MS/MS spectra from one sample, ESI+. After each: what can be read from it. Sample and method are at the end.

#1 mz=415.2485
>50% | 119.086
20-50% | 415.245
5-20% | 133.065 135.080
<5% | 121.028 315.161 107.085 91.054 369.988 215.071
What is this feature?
Level 4: C25H35O5+. It comes off at 4.6 min.

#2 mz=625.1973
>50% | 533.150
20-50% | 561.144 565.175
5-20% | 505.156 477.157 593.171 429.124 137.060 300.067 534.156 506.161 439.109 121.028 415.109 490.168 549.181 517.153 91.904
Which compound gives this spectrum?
Ion C38H29N2O7+, likely [M+H]+ of C38H28N2O7; structure open. It comes off at 4.7 min.

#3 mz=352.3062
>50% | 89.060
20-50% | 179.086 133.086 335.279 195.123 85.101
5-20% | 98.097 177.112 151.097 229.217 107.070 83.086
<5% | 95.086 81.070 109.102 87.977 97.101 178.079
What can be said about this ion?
Ion C18H42NO5+, likely [M+NH4]+ of C18H38O5; structure open. Class: Organooxygen compounds. It comes off at 5.0 min.
Ranked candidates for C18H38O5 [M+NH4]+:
2-[2-[2-(2-decoxyethoxy)ethoxy]ethoxy]ethanol, CCCCCCCCCCOCCOCCOCCOCCO: 0.37
2-[2-[2-[2-(8-methylnonoxy)ethoxy]ethoxy]ethoxy]ethanol, CC(C)CCCCCCCOCCOCCOCCOCCO: 0.05
other: 0.58

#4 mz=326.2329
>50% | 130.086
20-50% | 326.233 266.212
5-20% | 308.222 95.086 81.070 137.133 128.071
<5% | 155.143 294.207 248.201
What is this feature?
The ion is C18H32NO4+. It comes off at 4.7 min.

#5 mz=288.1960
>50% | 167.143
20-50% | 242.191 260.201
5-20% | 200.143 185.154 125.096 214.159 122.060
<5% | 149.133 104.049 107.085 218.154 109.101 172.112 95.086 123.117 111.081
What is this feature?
The ion is C18H26NO2+. It comes off at 4.6 min.

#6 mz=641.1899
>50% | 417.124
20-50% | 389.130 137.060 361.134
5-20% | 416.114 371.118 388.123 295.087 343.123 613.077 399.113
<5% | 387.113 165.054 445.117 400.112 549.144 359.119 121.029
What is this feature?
No confident match or formula. It comes off at 4.7 min.

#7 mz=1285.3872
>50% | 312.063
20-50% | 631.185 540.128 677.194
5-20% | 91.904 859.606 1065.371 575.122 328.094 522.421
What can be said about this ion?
Unassigned. It comes off at 4.5 min.

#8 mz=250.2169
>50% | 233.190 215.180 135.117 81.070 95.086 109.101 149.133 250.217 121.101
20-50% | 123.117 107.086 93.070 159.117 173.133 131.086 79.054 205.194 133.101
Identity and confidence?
The ion is C16H28NO+. It comes off at 4.9 min.

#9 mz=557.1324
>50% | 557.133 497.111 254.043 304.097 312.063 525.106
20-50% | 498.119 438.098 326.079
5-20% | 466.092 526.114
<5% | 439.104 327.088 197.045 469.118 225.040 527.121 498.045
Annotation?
Ion C31H22N2NaO7+, likely [M+Na]+ of C31H22N2O7; structure open. Class: Cinnamic acids and derivatives. Another ion of the same compound would help confirm this. It comes off at 4.5 min.

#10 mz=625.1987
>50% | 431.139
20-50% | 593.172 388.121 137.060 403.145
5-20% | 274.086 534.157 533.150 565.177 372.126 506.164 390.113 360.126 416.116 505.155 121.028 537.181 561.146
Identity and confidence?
Ion C38H29N2O7+, likely [M+H]+ of C38H28N2O7; structure open. It comes off at 4.4 min.
Ranked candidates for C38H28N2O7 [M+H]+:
COC(c1ccc(O)cc1)C1(OC)C(=O)C(=C2C(=O)C(=Cc3ccc(O)cc3O)c3[nH]c4ccccc4c32)c2c1[nH]c1ccccc21 (in silico): 0.11
COC(c1ccc(O)cc1)C1(OC)C(=O)C(=C2C(=O)C(=Cc3ccc(O)c(O)c3)c3[nH]c4ccccc4c32)c2c1[nH]c1ccccc21 (in silico): 0.03
other: 0.86

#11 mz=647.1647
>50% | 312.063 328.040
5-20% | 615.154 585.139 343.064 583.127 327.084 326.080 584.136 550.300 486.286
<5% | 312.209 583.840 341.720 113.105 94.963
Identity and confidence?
No annotation. It comes off at 4.7 min.

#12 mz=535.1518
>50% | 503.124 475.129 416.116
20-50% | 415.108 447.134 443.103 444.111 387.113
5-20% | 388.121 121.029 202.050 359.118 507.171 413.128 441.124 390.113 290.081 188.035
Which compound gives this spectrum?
Ion C31H23N2O7+, likely [M+H]+ of C31H22N2O7; structure open. Class: Cinnamic acids and derivatives. It comes off at 4.5 min.

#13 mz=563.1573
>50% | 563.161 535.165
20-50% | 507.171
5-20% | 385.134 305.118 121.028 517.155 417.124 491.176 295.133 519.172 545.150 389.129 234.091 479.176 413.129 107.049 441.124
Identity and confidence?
The ion is best explained as C29H20FN8O4+. It comes off at 4.6 min.

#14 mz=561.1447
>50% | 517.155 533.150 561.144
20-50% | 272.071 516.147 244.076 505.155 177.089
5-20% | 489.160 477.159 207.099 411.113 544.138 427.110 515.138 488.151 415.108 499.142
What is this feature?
Formula only (level 4): ion C26H19F2N8O5+; adduct uncertain. It comes off at 4.8 min.

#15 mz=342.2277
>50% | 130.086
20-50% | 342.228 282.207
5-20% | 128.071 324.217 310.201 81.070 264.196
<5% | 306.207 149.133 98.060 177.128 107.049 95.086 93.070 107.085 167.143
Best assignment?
The ion is C18H32NO5+. It comes off at 4.5 min.

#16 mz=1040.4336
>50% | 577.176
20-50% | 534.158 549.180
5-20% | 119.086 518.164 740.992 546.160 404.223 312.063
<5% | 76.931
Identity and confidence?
Unassigned. It comes off at 4.5 min.

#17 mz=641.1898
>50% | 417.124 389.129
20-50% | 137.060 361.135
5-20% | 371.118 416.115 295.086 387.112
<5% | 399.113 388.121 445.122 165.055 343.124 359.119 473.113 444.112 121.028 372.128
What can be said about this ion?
Not annotated. It comes off at 4.6 min.

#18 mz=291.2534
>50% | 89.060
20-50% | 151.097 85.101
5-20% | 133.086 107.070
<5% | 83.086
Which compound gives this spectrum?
The ion is C16H35O4+. Class: Organooxygen compounds. It comes off at 5.0 min.

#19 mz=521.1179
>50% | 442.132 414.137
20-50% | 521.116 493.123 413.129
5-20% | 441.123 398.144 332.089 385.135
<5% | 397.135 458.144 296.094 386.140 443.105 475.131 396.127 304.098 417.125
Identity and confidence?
Not annotated. It comes off at 4.4 min.

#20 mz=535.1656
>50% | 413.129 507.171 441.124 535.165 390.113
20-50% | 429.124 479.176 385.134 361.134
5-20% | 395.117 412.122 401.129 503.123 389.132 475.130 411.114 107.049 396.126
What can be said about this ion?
Ion C35H23N2O4+, likely [M+H]+ of C35H22N2O4; structure open. It comes off at 4.4 min.
Ranked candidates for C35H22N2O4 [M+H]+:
O=C1C(=Cc2ccc(O)cc2)c2[nH]c3ccccc3c2C1=C1C(=O)C(c2ccc(O)cc2)c2[nH]c3ccccc3c21 (in silico): 0.14
other: 0.86

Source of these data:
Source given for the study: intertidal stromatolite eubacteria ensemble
MS platform: Q Exactive
Preparation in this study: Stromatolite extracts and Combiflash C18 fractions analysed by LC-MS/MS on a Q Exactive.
Run details: setting: intertidal pool
Dataset: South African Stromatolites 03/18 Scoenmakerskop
